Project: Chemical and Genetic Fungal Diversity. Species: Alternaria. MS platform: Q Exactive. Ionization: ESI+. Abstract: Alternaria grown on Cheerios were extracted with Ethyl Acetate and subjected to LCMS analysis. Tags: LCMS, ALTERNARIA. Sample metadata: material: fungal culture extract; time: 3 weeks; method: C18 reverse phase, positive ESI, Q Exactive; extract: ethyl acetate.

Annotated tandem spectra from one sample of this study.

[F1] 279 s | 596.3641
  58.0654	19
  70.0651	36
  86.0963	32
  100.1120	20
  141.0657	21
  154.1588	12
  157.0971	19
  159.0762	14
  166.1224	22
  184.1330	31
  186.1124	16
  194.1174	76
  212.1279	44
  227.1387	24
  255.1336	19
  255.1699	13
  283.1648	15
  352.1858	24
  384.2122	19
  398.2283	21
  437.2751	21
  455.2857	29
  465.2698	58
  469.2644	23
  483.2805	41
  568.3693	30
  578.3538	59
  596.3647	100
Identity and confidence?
C29H50N5O8+; most likely C29H49N5O8 as [M+H]+. No structure assigned.
Assigned peaks: 596.3647 precursor | 578.3538 C29H48N5O7+ loss of H2O | 568.3693 C28H50N5O7+ loss of CO | 483.2805 C23H39N4O7+ loss of C6H11NO | 469.2644 C22H37N4O7+ loss of C7H13NO | 465.2698 C23H37N4O6+ loss of C6H13NO2 | 455.2857 C22H39N4O6+ loss of C7H11NO2 | 437.2751 C22H37N4O5+ loss of C7H13NO3 | 398.2283 C19H32N3O6+ loss of C10H18N2O2 | 384.2122 C18H30N3O6+ | 352.1858 C17H26N3O5+ | 283.1648 C14H23N2O4+ | 255.1699 C13H23N2O3+ | 255.1336 C12H19N2O4+ | 227.1387 C11H19N2O3+ | 212.1279 C11H18NO3+ | 194.1174 C11H16NO2+ | 186.1124 C9H16NO3+ | 184.1330 C10H18NO2+ | 166.1224 C10H16NO+ | 159.0762 C6H11N2O3+ | 157.0971 C7H13N2O2+ | 154.1588 C10H20N+ | 141.0657 C6H9N2O2+ | 100.1120 C6H14N+ | 86.0963 C5H12N+ | 70.0651 C4H8N+ | 58.0654 C3H8N+
Ranked candidates for C29H49N5O8 [M+H]+: 7% CCC(C)C1NC(=O)C2CCCN2C(=O)C(CC(C)C)OC(=O)CCNC(=O)C(CO)NC(=O)C(C(C)C)N(C)C1=O (in silico) | 5% CCC(C)C1NC(=O)C2CCCN2C(=O)C(C(C)CC)OC(=O)CCNC(=O)C(CO)NC(=O)C(C(C)C)N(C)C1=O (in silico) | 88% other

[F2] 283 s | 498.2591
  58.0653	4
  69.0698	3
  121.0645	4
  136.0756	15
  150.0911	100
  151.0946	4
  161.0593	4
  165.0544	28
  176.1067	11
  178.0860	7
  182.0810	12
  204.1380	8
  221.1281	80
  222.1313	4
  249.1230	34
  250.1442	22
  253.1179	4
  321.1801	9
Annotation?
C27H36N3O6+; most likely C27H35N3O6 as [M+H]+. No structure assigned.
Assigned peaks: 321.1801 C17H25N2O4+ loss of C10H11NO2 | 253.1179 C12H17N2O4+ | 250.1442 C14H20NO3+ | 249.1230 C13H17N2O3+ | 221.1281 C12H17N2O2+ | 204.1380 C13H18NO+ | 182.0810 C9H12NO3+ | 178.0860 C10H12NO2+ | 176.1067 C11H14NO+ | 165.0544 C9H9O3+ | 161.0593 C10H9O2+ | 150.0911 C9H12NO+ | 136.0756 C8H10NO+ | 58.0653 C3H8N+
Ranked candidates for C27H35N3O6 [M+H]+: 11% COc1ccc(CC(N)C(=O)NC(C)C(=O)NC(Cc2ccc(OCC=C(C)C)cc2)C(=O)O)cc1 (in silico) | 89% other

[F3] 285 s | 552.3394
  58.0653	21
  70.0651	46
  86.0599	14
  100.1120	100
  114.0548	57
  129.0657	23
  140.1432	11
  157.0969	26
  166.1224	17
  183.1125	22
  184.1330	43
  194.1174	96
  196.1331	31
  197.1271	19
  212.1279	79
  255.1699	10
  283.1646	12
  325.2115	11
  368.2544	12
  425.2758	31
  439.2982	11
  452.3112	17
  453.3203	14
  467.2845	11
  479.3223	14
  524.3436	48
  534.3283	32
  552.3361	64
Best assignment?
C27H46N5O7+; most likely C27H45N5O7 as [M+H]+. No structure assigned. Class: Peptidomimetics.
Assigned peaks: 552.3361 precursor | 534.3283 C27H44N5O6+ loss of H2O | 524.3436 C26H46N5O6+ loss of CO | 479.3223 C25H43N4O5+ loss of C2H3NO2 | 467.2845 C23H39N4O6+ loss of C4H7NO | 452.3112 C24H42N3O5+ loss of C3H4N2O2 | 425.2758 C21H37N4O5+ loss of C6H9NO2 | 368.2544 C19H34N3O4+ loss of C8H12N2O3 | 325.2115 C17H29N2O4+ | 283.1646 C14H23N2O4+ | 255.1699 C13H23N2O3+ | 212.1279 C11H18NO3+ | 197.1271 C8H15N5O+• | 196.1331 C11H18NO2+ | 194.1174 C11H16NO2+ | 184.1330 C10H18NO2+ | 183.1125 C9H15N2O2+ | 166.1224 C10H16NO+ | 157.0969 C7H13N2O2+ | 140.1432 C9H18N+ | 129.0657 C5H9N2O2+ | 114.0548 C5H8NO2+ | 100.1120 C6H14N+ | 86.0599 C4H8NO+ | 70.0651 C4H8N+ | 58.0653 C3H8N+
Ranked candidates for C27H45N5O7 [M+H]+: 11% CCC(C)C1NC(=O)C2CCCN2C(=O)C(CC(C)C)OC(=O)CCNC(=O)C(C)N(C)C(=O)C(C)NC1=O (in silico) | 7% desmethyldestruxin B2, CCC1NC(=O)C2CCCN2C(=O)C(CC(C)C)OC(=O)CCNC(=O)C(C)N(C)C(=O)C(C(C)C)NC1=O | 82% other
